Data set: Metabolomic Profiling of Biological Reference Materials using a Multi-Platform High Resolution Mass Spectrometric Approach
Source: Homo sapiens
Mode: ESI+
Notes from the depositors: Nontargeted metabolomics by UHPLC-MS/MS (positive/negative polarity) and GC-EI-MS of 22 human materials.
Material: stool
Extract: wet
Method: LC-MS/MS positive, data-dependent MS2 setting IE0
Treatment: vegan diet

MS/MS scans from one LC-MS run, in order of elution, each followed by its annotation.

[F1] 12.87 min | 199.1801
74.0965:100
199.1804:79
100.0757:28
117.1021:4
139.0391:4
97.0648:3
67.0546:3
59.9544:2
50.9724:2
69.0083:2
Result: Likely formula C11H22N2O ([M+H]+, ion C11H23N2O+). Likely class: Organic carbonic acids and derivatives.
Candidates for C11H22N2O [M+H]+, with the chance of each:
3-cyclohexyl-1,1-diethylurea, CCN(CC)C(=O)NC1CCCCC1 20%
not listed 80%
Annotated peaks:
199.1804 C11H23N2O+ (precursor)
117.1021 C5H13N2O+ (loss of C6H10)
100.0757 C5H10NO+ (loss of C6H13N)
74.0965 C4H12N+

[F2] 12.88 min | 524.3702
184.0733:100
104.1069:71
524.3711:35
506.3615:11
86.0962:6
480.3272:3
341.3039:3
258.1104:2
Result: Level 3: LPC 18:0 | C26H54NO7P | [M+H]+.
Annotated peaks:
524.3711 C26H55NO7P+ (precursor)
506.3615 C26H53NO6P+ (loss of H2O)
184.0733 C5H15NO4P+
104.1069 C5H14NO+
86.0962 C5H12N+

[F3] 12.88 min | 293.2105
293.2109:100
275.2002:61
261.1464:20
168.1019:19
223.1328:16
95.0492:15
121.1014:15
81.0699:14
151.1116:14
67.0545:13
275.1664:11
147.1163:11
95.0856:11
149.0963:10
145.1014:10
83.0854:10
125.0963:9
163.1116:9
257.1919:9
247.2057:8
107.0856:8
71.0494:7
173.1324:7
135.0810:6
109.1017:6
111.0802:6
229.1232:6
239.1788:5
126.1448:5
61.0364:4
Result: The ion is C18H29O3+.
Candidates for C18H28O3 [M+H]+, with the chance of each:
FA 18:4+1O, CCC=CCC1C(=O)C=CC1CCCCCCCC(=O)O 7%
not listed 93%
Annotated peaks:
293.2109 C18H29O3+ (precursor)
275.2002 C18H27O2+ (loss of H2O)
247.2057 C17H27O+ (loss of CH2O2)
239.1788 C18H23+ (loss of 3 H2O)
223.1328 C13H19O3+ (loss of C5H10)
173.1324 C13H17+
163.1116 C11H15O+
151.1116 C10H15O+
149.0963 C10H13O+
147.1163 C11H15+
145.1014 C11H13+
135.0810 C9H11O+
125.0963 C8H13O+
121.1014 C9H13+
111.0802 C7H11O+
109.1017 C8H13+
107.0856 C8H11+
95.0856 C7H11+
95.0492 C6H7O+
83.0854 C6H11+
81.0699 C6H9+
71.0494 C4H7O+
67.0545 C5H7+

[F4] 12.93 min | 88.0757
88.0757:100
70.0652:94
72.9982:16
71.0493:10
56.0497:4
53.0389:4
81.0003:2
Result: Likely formula C4H9NO ([M+H]+, ion C4H10NO+).
Candidates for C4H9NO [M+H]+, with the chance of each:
3-iminobutan-2-ol, CC(=N)C(C)O 10%
4-iminobutan-2-ol, CC(O)CC=N 8%
4-iminobutan-1-ol, N=CCCCO 5%
not listed 77%
Annotated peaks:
88.0757 C4H10NO+ (precursor)
71.0493 C4H7O+ (loss of NH3)
70.0652 C4H8N+ (loss of H2O)
56.0497 C3H6N+ (loss of CH4O)
53.0389 C4H5+ (loss of H2O + NH3)

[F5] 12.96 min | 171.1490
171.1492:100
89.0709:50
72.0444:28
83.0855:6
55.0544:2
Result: Likely formula C9H18N2O ([M+H]+, ion C9H19N2O+).
Candidates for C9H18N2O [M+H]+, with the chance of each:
3-Cyclohexyl-1,1-dimethylurea, CN(C)C(=O)NC1CCCCC1 28%
not listed 72%
Annotated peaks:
171.1492 C9H19N2O+ (precursor)
89.0709 C3H9N2O+ (loss of C6H10)
83.0855 C6H11+ (loss of C3H8N2O)
72.0444 C3H6NO+ (loss of C6H13N)

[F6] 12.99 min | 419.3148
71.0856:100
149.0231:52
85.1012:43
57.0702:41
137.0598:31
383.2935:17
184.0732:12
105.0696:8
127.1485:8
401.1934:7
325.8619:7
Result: The ion is C26H43O4+. Likely class: Benzene and substituted derivatives.
Annotated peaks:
383.2935 C26H39O2+ (loss of 2 H2O)
184.0732 C9H12O4+•
149.0231 C8H5O3+
137.0598 C8H9O2+
127.1485 C9H19+
105.0696 C8H9+
85.1012 C6H13+
71.0856 C5H11+
57.0702 C4H9+

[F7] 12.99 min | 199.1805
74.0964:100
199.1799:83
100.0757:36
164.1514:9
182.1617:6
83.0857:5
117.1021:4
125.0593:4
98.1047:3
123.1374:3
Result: Likely formula C11H22N2O ([M+H]+, ion C11H23N2O+).
Candidates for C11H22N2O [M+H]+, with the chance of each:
3-cyclohexyl-1,1-diethylurea, CCN(CC)C(=O)NC1CCCCC1 20%
not listed 80%
Annotated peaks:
199.1799 C11H23N2O+ (precursor)
117.1021 C5H13N2O+ (loss of C6H10)
100.0757 C5H10NO+ (loss of C6H13N)
83.0857 C6H11+
74.0964 C4H12N+

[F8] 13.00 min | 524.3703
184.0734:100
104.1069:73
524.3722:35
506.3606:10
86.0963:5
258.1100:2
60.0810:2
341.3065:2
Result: [M+H]+ of LPC 18:0, C26H54NO7P (rule-based lipid annotation).
Annotated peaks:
524.3722 C26H55NO7P+ (precursor)
506.3606 C26H53NO6P+ (loss of H2O)
184.0734 C5H15NO4P+
104.1069 C5H14NO+
86.0963 C5H12N+

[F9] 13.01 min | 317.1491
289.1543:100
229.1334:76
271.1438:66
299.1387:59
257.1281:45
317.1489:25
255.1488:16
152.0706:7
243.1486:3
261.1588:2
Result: Likely formula C17H20N2O4 ([M+H]+, ion C17H21N2O4+). Likely class: Tetrapyrroles and derivatives.
Candidates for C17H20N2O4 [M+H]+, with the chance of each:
CCC1=C(C)C(=O)NC1=Cc1[nH]c(C=O)c(CCC(=O)O)c1C (in silico) 11%
CCC1=C(C)C(=Cc2[nH]c(C=O)c(CCC(=O)O)c2C)NC1=O (in silico) 5%
not listed 84%
Annotated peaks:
317.1489 C17H21N2O4+ (precursor)
299.1387 C17H19N2O3+ (loss of H2O)
289.1543 C16H21N2O3+ (loss of CO)
271.1438 C16H19N2O2+ (loss of CH2O2)
257.1281 C15H17N2O2+ (loss of C2H4O2)
255.1488 C16H19N2O+ (loss of CH2O3)
229.1334 C14H17N2O+ (loss of C3H4O3)
152.0706 C8H10NO2+

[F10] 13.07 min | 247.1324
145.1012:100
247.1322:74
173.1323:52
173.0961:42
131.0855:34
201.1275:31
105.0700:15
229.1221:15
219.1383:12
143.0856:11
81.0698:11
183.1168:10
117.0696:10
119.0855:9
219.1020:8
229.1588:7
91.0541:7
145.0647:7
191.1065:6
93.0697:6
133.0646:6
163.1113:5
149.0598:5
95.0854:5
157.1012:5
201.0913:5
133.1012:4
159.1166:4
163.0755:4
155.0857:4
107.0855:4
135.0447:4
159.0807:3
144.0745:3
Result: Level 3: related to the [M+H-2H2O]+ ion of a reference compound, COC(=O)C1=CC(O)C23OC1CC2(C)CCC(C(C)C)O3, with -CH2 (-14.0157 Da). Ion formula C15H19O3+. The scaffold is a hypothesis.
Annotated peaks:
247.1322 C15H19O3+ (precursor)
229.1221 C15H17O2+ (loss of H2O)
219.1383 C14H19O2+ (loss of CO)
201.1275 C14H17O+ (loss of CH2O2)
191.1065 C12H15O2+ (loss of C3H4O)
183.1168 C14H15+ (loss of CH2O2 + H2O)
173.1323 C13H17+ (loss of C2H2O3)
173.0961 C12H13O+ (loss of C3H6O2)
163.0755 C10H11O2+ (loss of C5H8O)
159.1166 C12H15+ (loss of C3H4O3)
159.0807 C11H11O+ (loss of C4H8O2)
157.1012 C12H13+ (loss of C3H6O3)
155.0857 C12H11+ (loss of C3H8O3)
149.0598 C9H9O2+ (loss of C6H10O)
145.1012 C11H13+
145.0647 C10H9O+
143.0856 C11H11+
135.0447 C8H7O2+
133.1012 C10H13+
133.0646 C9H9O+
131.0855 C10H11+
119.0855 C9H11+
117.0696 C9H9+
107.0855 C8H11+
105.0700 C8H9+
95.0854 C7H11+
93.0697 C7H9+
91.0541 C7H7+
81.0698 C6H9+

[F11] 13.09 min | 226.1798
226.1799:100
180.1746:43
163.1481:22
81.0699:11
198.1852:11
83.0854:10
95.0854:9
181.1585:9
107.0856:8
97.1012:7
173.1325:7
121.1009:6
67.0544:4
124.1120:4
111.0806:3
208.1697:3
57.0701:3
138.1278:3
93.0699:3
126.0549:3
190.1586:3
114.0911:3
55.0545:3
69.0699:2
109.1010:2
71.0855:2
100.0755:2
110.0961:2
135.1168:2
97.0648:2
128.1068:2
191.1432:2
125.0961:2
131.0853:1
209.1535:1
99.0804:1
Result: The ion is C13H24NO2+.
Annotated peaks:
226.1799 C13H24NO2+ (precursor)
208.1697 C13H22NO+ (loss of H2O)
198.1852 C12H24NO+ (loss of CO)
190.1586 C13H20N+ (loss of 2 H2O)
181.1585 C12H21O+ (loss of CH3NO)
180.1746 C12H22N+ (loss of CH2O2)
173.1325 C13H17+ (loss of 2 H2O + NH3)
163.1481 C12H19+ (loss of CH5NO2)
138.1278 C9H16N+ (loss of C4H8O2)
135.1168 C10H15+ (loss of C3H9NO2)
126.0549 C6H8NO2+
124.1120 C8H14N+
121.1009 C9H13+
114.0911 C6H12NO+
111.0806 C7H11O+
110.0961 C7H12N+
109.1010 C8H13+
107.0856 C8H11+
100.0755 C5H10NO+
97.1012 C7H13+
97.0648 C6H9O+
95.0854 C7H11+
93.0699 C7H9+
83.0854 C6H11+
81.0699 C6H9+
71.0855 C5H11+
69.0699 C5H9+
67.0544 C5H7+
57.0701 C4H9+
55.0545 C4H7+

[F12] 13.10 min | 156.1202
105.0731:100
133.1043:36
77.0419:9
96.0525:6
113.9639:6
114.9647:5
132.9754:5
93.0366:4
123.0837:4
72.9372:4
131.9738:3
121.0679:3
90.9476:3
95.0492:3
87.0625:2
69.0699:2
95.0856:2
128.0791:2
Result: No confident match or formula.

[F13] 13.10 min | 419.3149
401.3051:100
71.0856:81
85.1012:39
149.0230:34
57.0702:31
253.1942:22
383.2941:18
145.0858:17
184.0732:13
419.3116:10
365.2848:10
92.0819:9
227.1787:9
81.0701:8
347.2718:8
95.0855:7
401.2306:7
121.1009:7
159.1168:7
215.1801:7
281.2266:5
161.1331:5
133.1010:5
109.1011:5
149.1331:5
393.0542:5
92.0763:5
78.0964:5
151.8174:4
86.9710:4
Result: The ion is C26H43O4+.
Annotated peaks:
419.3116 C26H43O4+ (precursor)
401.3051 C26H41O3+ (loss of H2O)
383.2941 C26H39O2+ (loss of 2 H2O)
365.2848 C26H37O+ (loss of 3 H2O)
227.1787 C17H23+
215.1801 C16H23+
184.0732 C9H12O4+•
161.1331 C12H17+
159.1168 C12H15+
149.1331 C11H17+
149.0230 C8H5O3+
145.0858 C7H13O3+
133.1010 C10H13+
121.1009 C9H13+
109.1011 C8H13+
95.0855 C7H11+
85.1012 C6H13+
81.0701 C6H9+
71.0856 C5H11+
57.0702 C4H9+

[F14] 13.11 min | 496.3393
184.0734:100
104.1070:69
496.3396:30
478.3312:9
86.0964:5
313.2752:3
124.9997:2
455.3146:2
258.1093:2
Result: LPC 16:0, C24H50NO7P, [M+H]+; lysophosphatidylcholine by its class-specific fragments.
Annotated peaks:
496.3396 C24H51NO7P+ (precursor)
184.0734 C5H15NO4P+
104.1070 C5H14NO+
86.0964 C5H12N+

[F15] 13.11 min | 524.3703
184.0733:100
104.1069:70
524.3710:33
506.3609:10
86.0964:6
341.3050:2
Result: LPC 18:0, C26H54NO7P, [M+H]+; lysophosphatidylcholine by its class-specific fragments. The spectrum gives chain length, not branching or attachment site.
Annotated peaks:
524.3710 C26H55NO7P+ (precursor)
506.3609 C26H53NO6P+ (loss of H2O)
184.0733 C5H15NO4P+
104.1069 C5H14NO+
86.0964 C5H12N+

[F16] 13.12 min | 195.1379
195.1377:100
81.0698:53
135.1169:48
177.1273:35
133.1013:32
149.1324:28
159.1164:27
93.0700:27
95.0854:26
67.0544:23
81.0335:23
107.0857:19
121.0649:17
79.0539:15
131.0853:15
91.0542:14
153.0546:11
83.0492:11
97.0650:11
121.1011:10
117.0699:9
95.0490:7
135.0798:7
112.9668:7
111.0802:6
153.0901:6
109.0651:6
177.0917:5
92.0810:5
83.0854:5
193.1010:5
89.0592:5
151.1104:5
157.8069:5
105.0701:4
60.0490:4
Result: The ion is C12H19O2+.
Annotated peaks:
195.1377 C12H19O2+ (precursor)
177.1273 C12H17O+ (loss of H2O)
159.1164 C12H15+ (loss of 2 H2O)
153.0901 C9H13O2+ (loss of C3H6)
149.1324 C11H17+ (loss of CH2O2)
135.1169 C10H15+ (loss of C2H4O2)
135.0798 C9H11O+ (loss of C3H8O)
133.1013 C10H13+ (loss of C2H6O2)
131.0853 C10H11+ (loss of C2H8O2)
121.1011 C9H13+ (loss of C3H6O2)
121.0649 C8H9O+ (loss of C4H10O)
117.0699 C9H9+ (loss of C3H10O2)
111.0802 C7H11O+ (loss of C5H8O)
109.0651 C7H9O+ (loss of C5H10O)
107.0857 C8H11+ (loss of C4H8O2)
105.0701 C8H9+ (loss of C4H10O2)
97.0650 C6H9O+ (loss of C6H10O)
95.0854 C7H11+
95.0490 C6H7O+
93.0700 C7H9+
91.0542 C7H7+
83.0854 C6H11+
83.0492 C5H7O+
81.0698 C6H9+
81.0335 C5H5O+
79.0539 C6H7+
67.0544 C5H7+

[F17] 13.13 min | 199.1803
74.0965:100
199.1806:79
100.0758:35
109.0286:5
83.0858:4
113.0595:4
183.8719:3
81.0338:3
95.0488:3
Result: Likely formula C11H22N2O ([M+H]+, ion C11H23N2O+). Likely class: Organic carbonic acids and derivatives.
Candidates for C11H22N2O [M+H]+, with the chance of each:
3-cyclohexyl-1,1-diethylurea, CCN(CC)C(=O)NC1CCCCC1 20%
not listed 80%
Annotated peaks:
199.1806 C11H23N2O+ (precursor)
100.0758 C5H10NO+ (loss of C6H13N)
74.0965 C4H12N+

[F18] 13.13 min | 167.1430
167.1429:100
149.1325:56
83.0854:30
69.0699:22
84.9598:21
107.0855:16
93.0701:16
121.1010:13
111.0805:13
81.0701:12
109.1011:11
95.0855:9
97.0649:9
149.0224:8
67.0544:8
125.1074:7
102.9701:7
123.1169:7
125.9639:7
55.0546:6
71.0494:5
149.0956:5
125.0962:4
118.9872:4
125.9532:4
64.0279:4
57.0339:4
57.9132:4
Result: The ion is C11H19O+.
Annotated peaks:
167.1429 C11H19O+ (precursor)
149.1325 C11H17+ (loss of H2O)
125.0962 C8H13O+ (loss of C3H6)
123.1169 C9H15+ (loss of C2H4O)
121.1010 C9H13+ (loss of C2H6O)
111.0805 C7H11O+ (loss of C4H8)
109.1011 C8H13+ (loss of C3H6O)
107.0855 C8H11+ (loss of C3H8O)
97.0649 C6H9O+ (loss of C5H10)
95.0855 C7H11+ (loss of C4H8O)
93.0701 C7H9+ (loss of C4H10O)
83.0854 C6H11+ (loss of C5H8O)
81.0701 C6H9+ (loss of C5H10O)
71.0494 C4H7O+ (loss of C7H12)
69.0699 C5H9+ (loss of C6H10O)
67.0544 C5H7+
57.0339 C3H5O+
55.0546 C4H7+
